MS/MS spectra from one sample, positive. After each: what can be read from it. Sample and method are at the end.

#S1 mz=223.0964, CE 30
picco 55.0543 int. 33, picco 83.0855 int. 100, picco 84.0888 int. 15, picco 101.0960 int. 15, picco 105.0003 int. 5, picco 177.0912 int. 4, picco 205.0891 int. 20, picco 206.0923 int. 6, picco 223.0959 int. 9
Main product ions: 177.0912 C11H13O2+, 83.0855 C6H11+, 55.0543 C4H7+. Ion C12H15O4+, likely [M+H]+ of C12H14O4; structure open. (p = 0.93). RT 138 s.

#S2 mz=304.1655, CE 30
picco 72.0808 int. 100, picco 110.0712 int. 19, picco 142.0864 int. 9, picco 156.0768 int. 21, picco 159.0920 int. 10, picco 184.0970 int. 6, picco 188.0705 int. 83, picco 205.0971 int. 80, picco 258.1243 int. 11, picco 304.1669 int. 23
Fragment formulas: 188.0705 C11H10NO2+, 72.0808 C4H10N+. C16H21N3O3, seen as [M+H]+. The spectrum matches Val-trp, CC(C)C(N)C(=O)NC(Cc1c[nH]c2ccccc12)C(=O)O (MSI level 2). RT 139 s.

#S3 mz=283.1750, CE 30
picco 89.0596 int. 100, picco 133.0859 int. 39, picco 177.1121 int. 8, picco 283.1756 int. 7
[M+H]+ of Hexaethylene glycol (C12H26O7); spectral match. OCCOCCOCCOCCOCCOCCO. RT 140 s.

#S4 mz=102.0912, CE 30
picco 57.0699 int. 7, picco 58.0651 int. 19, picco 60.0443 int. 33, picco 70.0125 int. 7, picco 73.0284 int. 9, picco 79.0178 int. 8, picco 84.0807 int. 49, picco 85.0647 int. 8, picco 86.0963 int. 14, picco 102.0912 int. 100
Fragment formulas: 84.0807 C5H10N+, 60.0443 C2H6NO+. The ion is C5H12NO+. (p = 0.98). RT 140 s.

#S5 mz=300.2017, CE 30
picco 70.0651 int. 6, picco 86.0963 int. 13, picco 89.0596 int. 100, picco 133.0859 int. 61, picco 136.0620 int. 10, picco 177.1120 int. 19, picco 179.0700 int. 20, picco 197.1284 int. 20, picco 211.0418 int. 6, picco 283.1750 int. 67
Fragments: 283.1750 C12H27O7+, 133.0859 C6H13O3+, 89.0596 C4H9O2+. Best structure, with high confidence: Hexaethylene glycol, OCCOCCOCCOCCOCCOCCO (C12H26O7, [M+NH4]+). (p = 0.94). RT 141 s.
Ranked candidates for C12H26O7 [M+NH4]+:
- Hexaethylene glycol, OCCOCCOCCOCCOCCOCCO, p=0.94
- not listed, p=0.06

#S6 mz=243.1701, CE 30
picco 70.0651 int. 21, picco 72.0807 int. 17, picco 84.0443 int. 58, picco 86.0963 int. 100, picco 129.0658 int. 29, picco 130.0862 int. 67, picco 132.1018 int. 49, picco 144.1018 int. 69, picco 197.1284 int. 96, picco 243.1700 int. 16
Peaks explained: 197.1284 C10H17N2O2+, 144.1018 C7H14NO2+, 86.0963 C5H12N+. The ion is C12H23N2O3+. Class: Carboxylic acids and derivatives. (p = 0.95). RT 142 s.

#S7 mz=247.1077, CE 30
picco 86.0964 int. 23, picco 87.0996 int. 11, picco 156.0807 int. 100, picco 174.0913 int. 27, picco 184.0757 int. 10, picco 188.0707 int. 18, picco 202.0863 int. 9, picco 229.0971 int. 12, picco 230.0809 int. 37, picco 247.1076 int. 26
Main product ions: 230.0809 C13H12NO3+, 188.0707 C11H10NO2+, 174.0913 C11H12NO+, 156.0807 C11H10N+. Ion C13H15N2O3+, likely [M+H]+ of C13H14N2O3; structure open. (p = 0.95). RT 143 s.
Ranked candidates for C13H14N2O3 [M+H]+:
- O=C(O)C1Cc2c([nH]c3ccccc23)C(CO)N1, p=0.43
- 2-amino-5-(1H-indol-3-yl)-4-oxopentanoic acid, NC(CC(=O)Cc1c[nH]c2ccccc12)C(=O)O, p=0.04
- not listed, p=0.53

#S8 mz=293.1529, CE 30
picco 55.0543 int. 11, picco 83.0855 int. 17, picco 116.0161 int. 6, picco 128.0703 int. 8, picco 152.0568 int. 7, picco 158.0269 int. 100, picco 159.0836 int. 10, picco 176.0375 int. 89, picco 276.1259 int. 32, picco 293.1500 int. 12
Peaks explained: 176.0375 C6H10NO3S+, 158.0269 C6H8NO2S+. Ion C12H25N2O4S+, likely [M+NH4]+ of C12H21NO4S; structure open. (p = 0.72). RT 143 s.

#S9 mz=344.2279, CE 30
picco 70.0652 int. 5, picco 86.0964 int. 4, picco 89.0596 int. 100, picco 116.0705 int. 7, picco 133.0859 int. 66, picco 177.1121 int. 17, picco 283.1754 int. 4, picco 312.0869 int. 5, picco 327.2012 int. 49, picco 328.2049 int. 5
Fragment formulas: 327.2012 C14H31O8+, 177.1121 C8H17O4+, 133.0859 C6H13O3+, 89.0596 C4H9O2+. Best structure, with high confidence: heptaethylene glycol, OCCOCCOCCOCCOCCOCCOCCO (C14H30O8, [M+NH4]+). (p = 0.95). RT 144 s.
Ranked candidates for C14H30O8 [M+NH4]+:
- heptaethylene glycol, OCCOCCOCCOCCOCCOCCOCCO, p=0.95
- not listed, p=0.05

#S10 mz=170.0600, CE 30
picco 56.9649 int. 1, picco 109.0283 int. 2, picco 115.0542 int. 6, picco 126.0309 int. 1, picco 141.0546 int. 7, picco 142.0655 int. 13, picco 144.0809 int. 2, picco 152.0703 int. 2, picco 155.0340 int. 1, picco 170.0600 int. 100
Fragments: 142.0655 C10H8N+, 115.0542 C9H7+. The ion is C11H8NO+. (p = 0.93). RT 147 s.
Ranked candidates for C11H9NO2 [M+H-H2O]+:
- 3-amino-2-naphthoic acid, Nc1cc2ccccc2cc1C(=O)O, p=0.15
- Indoleacrylic acid, O=C(O)C=Cc1c[nH]c2ccccc12, p=0.05
- not listed, p=0.80

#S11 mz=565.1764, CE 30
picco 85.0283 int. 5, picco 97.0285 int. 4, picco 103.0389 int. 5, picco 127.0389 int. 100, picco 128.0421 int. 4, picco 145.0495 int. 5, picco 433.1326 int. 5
Fragment formulas: 433.1326 C18H25O12+, 145.0495 C6H9O4+, 127.0389 C6H7O3+, 103.0389 C4H7O3+, 85.0283 C4H5O2+. Ion C23H33O16+, likely [M+H]+ of C23H32O16; structure open. (p = 0.97). RT 148 s.
Ranked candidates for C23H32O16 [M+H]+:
- Cc1occc(=O)c1OC1OC(COC(=O)CC(C)(O)CC(=O)O)C(O)C(O)C1OC1OCC(O)(CO)C1O, p=0.44
- not listed, p=0.56

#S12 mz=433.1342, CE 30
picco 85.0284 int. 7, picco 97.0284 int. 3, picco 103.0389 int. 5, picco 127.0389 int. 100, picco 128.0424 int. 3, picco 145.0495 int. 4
Fragments: 145.0495 C6H9O4+, 127.0389 C6H7O3+, 103.0389 C4H7O3+, 85.0284 C4H5O2+. Ion C18H25O12+, likely [M+H]+ of C18H24O12; structure open. (p = 0.97). RT 148 s.
Ranked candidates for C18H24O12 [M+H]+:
- Licoagroside B, Cc1occc(=O)c1OC1OC(COC(=O)CC(C)(O)CC(=O)O)C(O)C(O)C1O, p=0.30
- not listed, p=0.70

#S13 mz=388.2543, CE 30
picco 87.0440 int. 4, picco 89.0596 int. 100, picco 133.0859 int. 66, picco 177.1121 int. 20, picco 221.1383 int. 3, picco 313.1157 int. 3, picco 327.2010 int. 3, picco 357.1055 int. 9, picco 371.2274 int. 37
Fragment formulas: 371.2274 C16H35O9+, 177.1121 C8H17O4+, 133.0859 C6H13O3+, 89.0596 C4H9O2+. Best structure, with high confidence: Octaethylene glycol, OCCOCCOCCOCCOCCOCCOCCOCCO (C16H34O9, [M+NH4]+). Class: Organooxygen compounds. (p = 0.91). RT 150 s.
Ranked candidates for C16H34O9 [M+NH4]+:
- Octaethylene glycol, OCCOCCOCCOCCOCCOCCOCCOCCO, p=0.91
- not listed, p=0.09

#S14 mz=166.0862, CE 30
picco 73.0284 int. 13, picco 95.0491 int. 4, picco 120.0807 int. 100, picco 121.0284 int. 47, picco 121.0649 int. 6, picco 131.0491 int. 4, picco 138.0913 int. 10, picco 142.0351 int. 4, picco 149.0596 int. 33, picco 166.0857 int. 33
Peaks explained: 149.0596 C9H9O2+, 138.0913 C8H12NO+, 121.0649 C8H9O+, 121.0284 C7H5O2+, 120.0807 C8H10N+, 73.0284 C3H5O2+. The ion is C9H12NO2+. (p = 1.00). RT 150 s.

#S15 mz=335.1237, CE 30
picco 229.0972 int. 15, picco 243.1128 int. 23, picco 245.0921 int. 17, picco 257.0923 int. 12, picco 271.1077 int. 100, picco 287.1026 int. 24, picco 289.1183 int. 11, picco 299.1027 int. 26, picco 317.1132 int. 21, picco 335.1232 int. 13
Peaks explained: 299.1027 C16H15N2O4+, 287.1026 C15H15N2O4+, 271.1077 C15H15N2O3+. The ion is C16H19N2O6+. (p = 0.99). RT 151 s.

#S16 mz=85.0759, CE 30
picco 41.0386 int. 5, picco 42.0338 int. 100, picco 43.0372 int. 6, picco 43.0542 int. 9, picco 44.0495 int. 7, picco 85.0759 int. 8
Main product ions: 44.0495 C2H6N+, 43.0542 C3H7+, 42.0338 C2H4N+, 41.0386 C3H5+. Ion C4H9N2+, likely [M+H]+ of C4H8N2; structure open. (p = 0.92). RT 151 s.

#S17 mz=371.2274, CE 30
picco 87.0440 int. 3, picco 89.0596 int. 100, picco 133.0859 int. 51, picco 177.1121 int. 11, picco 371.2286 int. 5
Peaks explained: 177.1121 C8H17O4+, 133.0859 C6H13O3+, 89.0596 C4H9O2+. The ion is C16H35O9+. (p = 0.99). RT 152 s.

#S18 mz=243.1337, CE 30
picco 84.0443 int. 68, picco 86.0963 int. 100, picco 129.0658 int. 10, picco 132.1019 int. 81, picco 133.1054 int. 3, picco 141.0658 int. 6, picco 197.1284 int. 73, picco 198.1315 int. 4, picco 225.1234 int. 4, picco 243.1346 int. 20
Assigned ions: 197.1284 C10H17N2O2+, 132.1019 C6H14NO2+, 86.0963 C5H12N+. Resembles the [M+H]+ spectrum of Pyroglutamylvaline (CC(C)C(NC(=O)C1CCC(=O)N1)C(=O)O, m/z 229.1183); the precursor differs by +CH2. Likely C11H18N2O4, observed as [M+H]+. Probably one more CH2 (methylated form or homolog); the site is not known. The formula is firmer than the structure. RT 152 s.

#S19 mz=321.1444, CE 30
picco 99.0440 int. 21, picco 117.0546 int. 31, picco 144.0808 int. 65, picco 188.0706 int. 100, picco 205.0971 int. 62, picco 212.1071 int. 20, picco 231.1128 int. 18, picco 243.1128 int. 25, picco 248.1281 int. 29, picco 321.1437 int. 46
Peaks explained: 248.1281 C14H18NO3+, 243.1128 C14H15N2O2+, 205.0971 C11H13N2O2+, 188.0706 C11H10NO2+, 144.0808 C10H10N+, 117.0546 C5H9O3+. Ion C16H21N2O5+, likely [M+H]+ of C16H20N2O5; structure open. (p = 0.98). RT 153 s.
Ranked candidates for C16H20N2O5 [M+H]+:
- NC(Cc1cn(C2CC(O)C(CO)O2)c2ccccc12)C(=O)O (in silico), p=0.17
- not listed, p=0.83

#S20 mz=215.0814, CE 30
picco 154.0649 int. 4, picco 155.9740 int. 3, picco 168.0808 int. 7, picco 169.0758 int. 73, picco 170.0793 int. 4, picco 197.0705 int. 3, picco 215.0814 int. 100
Main product ions: 169.0758 C11H9N2+, 154.0649 C11H8N+. The ion is C12H11N2O2+. (p = 1.00). RT 153 s.

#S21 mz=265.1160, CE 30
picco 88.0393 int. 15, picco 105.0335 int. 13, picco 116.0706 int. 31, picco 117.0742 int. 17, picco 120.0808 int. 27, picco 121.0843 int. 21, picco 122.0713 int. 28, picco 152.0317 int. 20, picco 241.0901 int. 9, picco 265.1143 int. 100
The ion is C11H18N2NaO4+. This ion alone may not settle the call. (p = 0.94). RT 155 s.

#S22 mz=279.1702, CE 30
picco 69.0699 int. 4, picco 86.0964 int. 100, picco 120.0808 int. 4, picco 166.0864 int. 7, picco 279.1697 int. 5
Diagnostic: 120.0808 phenylalanine immonium, 86.0964 leucine/isoleucine immonium. Level 2: H-Leu-Phe-OH | C15H22N2O3 | [M+H]+ | CC(C)CC(N)C(=O)NC(Cc1ccccc1)C(=O)O No standard was run, so an isomer is possible. RT 155 s.

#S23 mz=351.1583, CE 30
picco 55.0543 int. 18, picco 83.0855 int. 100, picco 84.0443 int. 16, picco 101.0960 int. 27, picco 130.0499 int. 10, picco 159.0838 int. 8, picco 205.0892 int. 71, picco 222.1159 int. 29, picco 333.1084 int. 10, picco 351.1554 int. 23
Peaks explained: 222.1159 C9H20NO3S+, 205.0892 C9H17O3S+, 83.0855 C6H11+. Ion C14H27N2O6S+, likely [M+H]+ of C14H26N2O6S; structure open. (p = 0.99). RT 155 s.

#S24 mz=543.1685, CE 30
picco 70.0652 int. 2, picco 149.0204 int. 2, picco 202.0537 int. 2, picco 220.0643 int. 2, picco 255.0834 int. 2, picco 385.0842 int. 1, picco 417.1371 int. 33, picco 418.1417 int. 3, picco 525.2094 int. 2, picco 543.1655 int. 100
No annotation. RT 156 s.

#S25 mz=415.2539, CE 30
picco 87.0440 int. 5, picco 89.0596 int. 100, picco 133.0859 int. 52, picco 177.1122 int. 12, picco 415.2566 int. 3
Peaks explained: 133.0859 C6H13O3+, 89.0596 C4H9O2+. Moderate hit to Nonaethylene glycol, OCCOCCOCCOCCOCCOCCOCCOCCOCCO; C18H38O10 as [M+H]+. The formula is firmer than the structure. RT 156 s.

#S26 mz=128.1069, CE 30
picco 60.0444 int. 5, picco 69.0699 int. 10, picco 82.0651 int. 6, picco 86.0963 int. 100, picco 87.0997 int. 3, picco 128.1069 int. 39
Fragments: 86.0963 C5H12N+, 82.0651 C5H8N+, 69.0699 C5H9+, 60.0444 C2H6NO+. The ion is C7H14NO+. (p = 0.99). RT 157 s.

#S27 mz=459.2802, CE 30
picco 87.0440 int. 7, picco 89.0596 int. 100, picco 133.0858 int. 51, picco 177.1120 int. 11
Fragment formulas: 177.1120 C8H17O4+, 133.0858 C6H13O3+, 89.0596 C4H9O2+, 87.0440 C4H7O2+. Best structure, with high confidence: decaethylene glycol, OCCOCCOCCOCCOCCOCCOCCOCCOCCOCCO (C20H42O11, [M+H]+). (p = 0.91). RT 159 s.
Ranked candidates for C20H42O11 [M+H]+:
- decaethylene glycol, OCCOCCOCCOCCOCCOCCOCCOCCOCCOCCO, p=0.91
- not listed, p=0.09

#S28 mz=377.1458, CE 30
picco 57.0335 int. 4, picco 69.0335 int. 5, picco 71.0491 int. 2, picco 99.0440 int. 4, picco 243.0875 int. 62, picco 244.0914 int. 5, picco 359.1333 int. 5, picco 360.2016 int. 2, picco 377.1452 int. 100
Fragment formulas: 243.0875 C12H11N4O2+, 99.0440 C5H7O2+, 69.0335 C4H5O+. C17H20N4O6, seen as [M+H]+. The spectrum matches Riboflavin, Cc1cc2nc3c(O)nc(=O)nc-3n(CC(O)C(O)C(O)CO)c2cc1C (MSI level 2). RT 159 s.

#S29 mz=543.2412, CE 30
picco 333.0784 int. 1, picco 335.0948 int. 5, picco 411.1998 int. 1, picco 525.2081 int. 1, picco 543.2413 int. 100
Main product ions: 335.0948 C11H20NaO10+, 333.0784 C11H18NaO10+. Ion C24H40NaO12+, likely [M+Na]+ of C24H40O12; structure open. (p = 0.99). RT 160 s.

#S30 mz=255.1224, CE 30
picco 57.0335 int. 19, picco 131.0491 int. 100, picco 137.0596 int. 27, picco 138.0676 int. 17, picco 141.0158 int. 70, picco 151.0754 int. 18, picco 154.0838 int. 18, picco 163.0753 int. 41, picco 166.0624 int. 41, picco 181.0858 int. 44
Main product ions: 181.0858 C10H13O3+, 163.0753 C10H11O2+, 131.0491 C9H7O+. Ion C13H19O5+, likely [M+H]+ of C13H18O5; structure open. (p = 0.96). RT 160 s.

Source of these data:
Sample origin: Medicago sativa (alfalfa silage)
Acquired on: Thermo Orbitrap Exploris 120
Study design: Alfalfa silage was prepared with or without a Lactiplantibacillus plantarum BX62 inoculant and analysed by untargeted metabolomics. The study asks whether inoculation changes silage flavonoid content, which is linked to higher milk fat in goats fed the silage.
Method: positive mode
Treatment: Lactiplantibacillus plantarum BX62 inoculation
Material: alfalfa silage
Run details: chromatography: Reversed phase; Phenomenex Kinetex HILIC (50 x 2.1 mm, 2.6 μm); factor: BX62 inoculation
Project: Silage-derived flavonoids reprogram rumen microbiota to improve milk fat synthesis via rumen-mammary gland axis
